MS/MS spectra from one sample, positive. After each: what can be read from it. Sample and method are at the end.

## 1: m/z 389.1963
>20%: m/z 81.071 [C6H9+], 95.086 [C7H11+], 107.086 [C8H11+], 109.065 [C7H9O+], 119.086 [C9H11+], 121.102 [C9H13+], 133.101 [C10H13+], 135.081 [C9H11O+], 145.102 [C11H13+], 157.102 [C12H13+], 159.117 [C12H15+], 161.096 [C11H13O+], 171.117 [C13H15+], 173.097, 209.133 [C16H17+ (loss of C6H12O6)], 211.113 [C15H15O+ (loss of C7H14O5)], 213.127 [C15H17O+ (loss of C7H12O5)], 251.145, 269.154 [C18H21O2+ (loss of C4H8O4)], 283.169 [C19H23O2+ (loss of C3H6O4)], 297.149 [C19H21O3+ (loss of C3H8O3)], 311.164 [C20H23O3+ (loss of C2H6O3)], 329.138, 329.176 [C20H25O4+ (loss of C2H4O2)], 357.170 [C21H25O5+ (loss of CH4O)], 371.183, 371.225, 389.197 [C22H29O6+ (precursor)]
Assignment: Ion formula C22H29O6+; adduct and structure open. Eluted at 9.4 min.

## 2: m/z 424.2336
>20%: m/z 107.086 [C8H11+], 133.101 [C10H13+], 227.108 [C15H15O2+ (loss of C7H19NO5)], 241.123, 255.103, 255.139, 269.120, 269.153, 287.128, 287.165 [C18H23O3+ (loss of C4H11NO4)], 297.149 [C19H21O3+ (loss of C3H13NO4)], 301.143, 311.164 [C20H23O3+ (loss of C2H11NO4)], 315.123, 315.159 [C19H23O4+ (loss of C3H11NO3)], 329.175 [C20H25O4+ (loss of C2H9NO3)], 333.170 [C19H25O5+ (loss of C3H9NO2)], 343.155 [C20H23O5+ (loss of C2H11NO2)], 347.149, 347.186 [C20H27O5+ (loss of C2H7NO2)], 357.170 [C21H25O5+ (loss of CH9NO2)], 361.200, 371.185 [C22H27O5+ (loss of 2 H2O + NH3)], 375.142, 375.181 [C21H27O6+ (loss of CH7NO)], 389.193, 389.242, 407.212
Assignment: C22H34NO7+; most likely C22H30O7 as [M+NH4]+. No structure assigned. Eluted at 9.3 min.

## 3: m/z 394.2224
5-20%: m/z 119.086 [C9H11+], 121.102 [C9H13+], 145.102 [C11H13+], 159.117 [C12H15+], 189.091 [C12H13O2+], 211.148 [C16H19+ (loss of C5H13NO6)], 215.107 [C14H15O2+ (loss of C7H17NO4)], 217.159 [C15H21O+ (loss of C6H11NO5)], 225.128, 239.144, 253.159 [C18H21O+ (loss of C3H11NO5)], 257.117, 267.138 [C18H19O2+ (loss of C3H13NO4)], 271.134, 271.170 [C18H23O2+ (loss of C3H9NO4)], 281.154 [C19H21O2+ (loss of C2H11NO4)], 285.149 [C18H21O3+ (loss of C3H11NO3)], 313.181 [C20H25O3+ (loss of CH7NO3)], 317.139 [C18H21O5+ (loss of C3H11NO)], 345.133
>20%: m/z 257.154 [C17H21O2+ (loss of C4H11NO4)], 299.165 [C19H23O3+ (loss of C2H9NO3)], 317.176 [C19H25O4+ (loss of C2H7NO2)], 327.160 [C20H23O4+ (loss of CH9NO2)], 331.191 [C20H27O4+ (loss of CH5NO2)], 345.170 [C20H25O5+ (loss of CH7NO)], 359.186 [C21H27O5+ (loss of H2O + NH3)], 377.198 [C21H29O6+ (loss of NH3)]
Assignment: C21H32NO6+; most likely C21H28O6 as [M+NH4]+. No structure assigned. Eluted at 9.2 min.

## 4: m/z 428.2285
>20%: m/z 95.086 [C7H11+], 107.086 [C8H11+], 187.112 [C13H15O+], 203.108 [C13H15O2+], 213.128 [C15H17O+], 217.122 [C14H17O2+], 227.108 [C15H15O2+], 231.138 [C15H19O2+ (loss of C6H15NO6)], 241.123, 245.116, 255.139, 259.133, 269.117, 273.149, 283.133 [C18H19O3+ (loss of C3H15NO5)], 287.128, 301.144 [C18H21O4+ (loss of C3H13NO4)], 315.160 [C19H23O4+ (loss of C2H11NO4)], 319.117, 319.155 [C18H23O5+ (loss of C3H11NO3)], 329.139 [C19H21O5+ (loss of C2H13NO3)], 333.170 [C19H25O5+ (loss of C2H9NO3)], 347.149 [C19H23O6+ (loss of C2H11NO2)], 351.181 [C19H27O6+ (loss of C2H7NO2)], 361.165 [C20H25O6+ (loss of CH9NO2)], 379.177 [C20H27O7+ (loss of CH7NO)], 393.192 [C21H29O7+ (loss of H2O + NH3)], 411.208
Assignment: C21H34NO8+; most likely C21H30O8 as [M+NH4]+. No structure assigned. Eluted at 9.1 min.

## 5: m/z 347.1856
>20%: m/z 105.070 [C8H9+], 107.086 [C8H11+], 119.086 [C9H11+], 133.101 [C10H13+], 145.102 [C11H13+], 157.101 [C12H13+ (loss of C8H14O5)], 159.117 [C12H15+ (loss of C8H12O5)], 171.117 [C13H15+ (loss of C7H12O5)], 173.096, 183.117 [C14H15+ (loss of C6H12O5)], 185.133 [C14H17+ (loss of C6H10O5)], 199.112 [C14H15O+ (loss of C6H12O4)], 213.093 [C14H13O2+ (loss of C6H14O3)], 213.127 [C15H17O+ (loss of C5H10O4)], 227.107 [C15H15O2+ (loss of C5H12O3)], 227.143 [C16H19O+ (loss of C4H8O4)], 241.122 [C16H17O2+ (loss of C4H10O3)], 241.159 [C17H21O+ (loss of C3H6O4)], 255.102, 255.138 [C17H19O2+ (loss of C3H8O3)], 269.154 [C18H21O2+ (loss of C2H6O3)], 283.169 [C19H23O2+ (loss of CH2O2 + H2O)], 287.129 [C17H19O4+ (loss of C3H8O)], 287.165 [C18H23O3+ (loss of C2H4O2)], 311.164 [C20H23O3+ (loss of 2 H2O)], 315.159 [C19H23O4+ (loss of CH4O)], 329.175 [C20H25O4+ (loss of H2O)], 347.186 [C20H27O5+ (precursor)]
Assignment: Ion formula C20H27O5+; adduct and structure open. Eluted at 9.4 min.

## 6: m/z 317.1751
5-20%: m/z 105.071 [C8H9+], 107.086 [C8H11+], 135.081 [C9H11O+ (loss of C10H14O3)], 183.117 [C14H15+ (loss of C5H10O4)], 271.134 [C17H19O3+ (loss of C2H6O)]
>20%: m/z 119.086 [C9H11+ (loss of C10H14O4)], 145.101 [C11H13+ (loss of C8H12O4)], 157.101 [C12H13+ (loss of C7H12O4)], 159.117 [C12H15+ (loss of C7H10O4)], 161.096 [C11H13O+ (loss of C8H12O3)], 171.117 [C13H15+ (loss of C6H10O4)], 187.112 [C13H15O+ (loss of C6H10O3)], 197.133 [C15H17+ (loss of C4H8O4)], 211.113 [C15H15O+ (loss of C4H10O3)], 211.148 [C16H19+ (loss of C3H6O4)], 215.108 [C14H15O2+ (loss of C5H10O2)], 215.143 [C15H19O+ (loss of C4H6O3)], 225.128 [C16H17O+ (loss of C3H8O3)], 229.123 [C15H17O2+ (loss of C4H8O2)], 239.143, 243.138 [C16H19O2+ (loss of C3H6O2)], 257.118 [C16H17O3+ (loss of C3H8O)], 257.154 [C17H21O2+ (loss of C2H4O2)], 271.170 [C18H23O2+ (loss of CH2O2)], 285.149 [C18H21O3+ (loss of CH4O)], 299.164 [C19H23O3+ (loss of H2O)], 299.201, 317.175 [C19H25O4+ (precursor)]
Assignment: Ion formula C19H25O4+; adduct and structure open. Eluted at 9.4 min.

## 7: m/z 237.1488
5-20%: m/z 93.070 [C7H9+ (loss of C7H12O3)], 95.086 [C7H11+ (loss of C7H10O3)], 113.024, 123.117, 135.081 [C9H11O+ (loss of C5H10O2)], 135.117 [C10H15+ (loss of C4H6O3)], 145.101 [C11H13+ (loss of C3H8O3)], 149.096 [C10H13O+ (loss of C4H8O2)], 149.133 [C11H17+ (loss of C3H4O3)], 163.075 [C10H11O2+ (loss of C4H10O)], 163.112 [C11H15O+ (loss of C3H6O2)], 177.091 [C11H13O2+ (loss of C3H8O)], 187.112 [C13H15O+ (loss of CH6O2)]
>20%: m/z 105.070 [C8H9+ (loss of C6H12O3)], 107.086 [C8H11+ (loss of C6H10O3)], 119.086 [C9H11+ (loss of C5H10O3)], 121.102 [C9H13+ (loss of C5H8O3)], 131.086 [C10H11+ (loss of C4H10O3)], 133.101 [C10H13+ (loss of C4H8O3)], 141.055, 159.117 [C12H15+ (loss of C2H6O3)], 161.133 [C12H17+ (loss of C2H4O3)], 173.133 [C13H17+ (loss of CH2O2 + H2O)], 177.128 [C12H17O+ (loss of C2H4O2)], 191.143 [C13H19O+ (loss of CH2O2)], 205.123, 219.138 [C14H19O2+ (loss of H2O)], 237.148 [C14H21O3+ (precursor)]
Assignment: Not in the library, but it fragments like Damsin (C=C1C(=O)OC2C1CCC(C)C1CCC(=O)C12C) offset by -12.0000 = -C. Ion C14H21O3+, neutral C14H20O3. The link is tentative. Eluted at 9.4 min.

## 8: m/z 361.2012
>20%: m/z 109.065 [C7H9O+], 119.086 [C9H11+], 133.101 [C10H13+], 157.102 [C12H13+], 159.117 [C12H15+], 169.101 [C13H13+ (loss of C8H16O5)], 171.117 [C13H15+ (loss of C8H14O5)], 187.112 [C13H15O+ (loss of C8H14O4)], 195.117 [C15H15+ (loss of C6H14O5)], 199.112 [C14H15O+ (loss of C7H14O4)], 213.128 [C15H17O+ (loss of C6H12O4)], 227.107 [C15H15O2+ (loss of C6H14O3)], 241.123 [C16H17O2+ (loss of C5H12O3)], 255.138, 269.118, 269.153, 283.134 [C18H19O3+ (loss of C3H10O2)], 283.170 [C19H23O2+ (loss of C2H6O3)], 287.165 [C18H23O3+ (loss of C3H6O2)], 301.144 [C18H21O4+ (loss of C3H8O)], 301.181 [C19H25O3+ (loss of C2H4O2)], 311.165 [C20H23O3+ (loss of CH6O2)], 315.159 [C19H23O4+ (loss of C2H6O)], 315.196 [C20H27O3+ (loss of CH2O2)], 329.139, 329.176 [C20H25O4+ (loss of CH4O)], 343.191 [C21H27O4+ (loss of H2O)], 361.201 [C21H29O5+ (precursor)]
Assignment: Ion formula C21H29O5+; adduct and structure open. Eluted at 9.4 min.

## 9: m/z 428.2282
>20%: m/z 83.050 [C5H7O+], 95.086 [C7H11+], 119.086 [C9H11+], 133.101 [C10H13+], 161.097 [C11H13O+], 199.112 [C14H15O+], 203.106, 213.128 [C15H17O+], 217.123 [C14H17O2+], 231.137, 241.123, 245.118, 255.138, 259.133, 269.118, 273.149, 283.134 [C18H19O3+ (loss of C3H15NO5)], 287.129, 301.144 [C18H21O4+ (loss of C3H13NO4)], 305.139, 319.155 [C18H23O5+ (loss of C3H11NO3)], 329.139 [C19H21O5+ (loss of C2H13NO3)], 333.170 [C19H25O5+ (loss of C2H9NO3)], 347.148, 351.182 [C19H27O6+ (loss of C2H7NO2)], 361.165 [C20H25O6+ (loss of CH9NO2)], 379.176 [C20H27O7+ (loss of CH7NO)], 393.189
Assignment: C21H34NO8+; most likely C21H30O8 as [M+NH4]+. No structure assigned. Eluted at 9.4 min.

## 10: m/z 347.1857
>20%: m/z 91.055 [C7H7+], 95.086 [C7H11+], 107.086 [C8H11+], 119.086 [C9H11+], 133.101 [C10H13+], 145.101 [C11H13+], 157.101 [C12H13+ (loss of C8H14O5)], 159.117 [C12H15+ (loss of C8H12O5)], 171.117 [C13H15+ (loss of C7H12O5)], 173.096, 185.133 [C14H17+ (loss of C6H10O5)], 199.112 [C14H15O+ (loss of C6H12O4)], 213.127 [C15H17O+ (loss of C5H10O4)], 227.107 [C15H15O2+ (loss of C5H12O3)], 227.143, 241.122 [C16H17O2+ (loss of C4H10O3)], 241.159 [C17H21O+ (loss of C3H6O4)], 255.101, 255.138 [C17H19O2+ (loss of C3H8O3)], 269.154 [C18H21O2+ (loss of C2H6O3)], 283.170 [C19H23O2+ (loss of CH2O2 + H2O)], 287.129 [C17H19O4+ (loss of C3H8O)], 287.165 [C18H23O3+ (loss of C2H4O2)], 297.150 [C19H21O3+ (loss of CH6O2)], 301.181 [C19H25O3+ (loss of CH2O2)], 315.160 [C19H23O4+ (loss of CH4O)], 329.175 [C20H25O4+ (loss of H2O)], 347.186 [C20H27O5+ (precursor)]
Assignment: Ion formula C20H27O5+; adduct and structure open. Eluted at 9.3 min.

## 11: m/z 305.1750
5-20%: m/z 95.086 [C7H11+], 119.086 [C9H11+ (loss of C9H14O4)], 145.101 [C11H13+ (loss of C7H12O4)], 147.081 [C10H11O+ (loss of C8H14O3)], 151.076 [C9H11O2+ (loss of C9H14O2)], 159.117 [C12H15+ (loss of C6H10O4)], 161.096 [C11H13O+ (loss of C7H12O3)], 175.112 [C12H15O+ (loss of C6H10O3)], 185.096 [C13H13O+ (loss of C5H12O3)], 185.133 [C14H17+ (loss of C4H8O4)], 189.091 [C12H13O2+ (loss of C6H12O2)], 199.112 [C14H15O+ (loss of C4H10O3)], 199.148 [C15H19+ (loss of C3H6O4)], 203.107 [C13H15O2+ (loss of C5H10O2)], 213.092, 213.128 [C15H17O+ (loss of C3H8O3)], 231.138, 273.113, 287.201
>20%: m/z 157.101 [C12H13+ (loss of C6H12O4)], 171.117 [C13H15+ (loss of C5H10O4)], 227.143 [C16H19O+ (loss of C2H6O3)], 231.102 [C14H15O3+ (loss of C4H10O)], 245.117, 245.154 [C16H21O2+ (loss of C2H4O2)], 259.170 [C17H23O2+ (loss of CH2O2)], 287.165 [C18H23O3+ (loss of H2O)], 305.175 [C18H25O4+ (precursor)]
Assignment: Ion formula C18H25O4+; adduct and structure open. Eluted at 9.4 min.

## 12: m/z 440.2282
>20%: m/z 105.070 [C8H9+], 119.086 [C9H11+], 133.102 [C10H13+], 211.113 [C15H15O+], 225.128 [C16H17O+], 229.122, 239.108 [C16H15O2+], 243.139 [C16H19O2+ (loss of C6H15NO6)], 253.124, 257.117, 257.154 [C17H21O2+ (loss of C5H13NO6)], 267.138, 271.133, 285.149, 299.129, 303.159 [C18H23O4+ (loss of C4H11NO4)], 313.144 [C19H21O4+ (loss of C3H13NO4)], 317.138, 327.160 [C20H23O4+ (loss of C2H11NO4)], 331.155 [C19H23O5+ (loss of C3H11NO3)], 341.139 [C20H21O5+ (loss of C2H13NO3)], 345.170 [C20H25O5+ (loss of C2H9NO3)], 359.149 [C20H23O6+ (loss of C2H11NO2)], 363.181 [C20H27O6+ (loss of C2H7NO2)], 373.164 [C21H25O6+ (loss of CH9NO2)], 391.175 [C21H27O7+ (loss of CH7NO)], 405.186, 423.202 [C22H31O8+ (loss of NH3)]
Assignment: C22H34NO8+; most likely C22H30O8 as [M+NH4]+. No structure assigned. Eluted at 9.2 min.

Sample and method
Source given for the study: environmental samples
MS platform: Q Exactive
Preparation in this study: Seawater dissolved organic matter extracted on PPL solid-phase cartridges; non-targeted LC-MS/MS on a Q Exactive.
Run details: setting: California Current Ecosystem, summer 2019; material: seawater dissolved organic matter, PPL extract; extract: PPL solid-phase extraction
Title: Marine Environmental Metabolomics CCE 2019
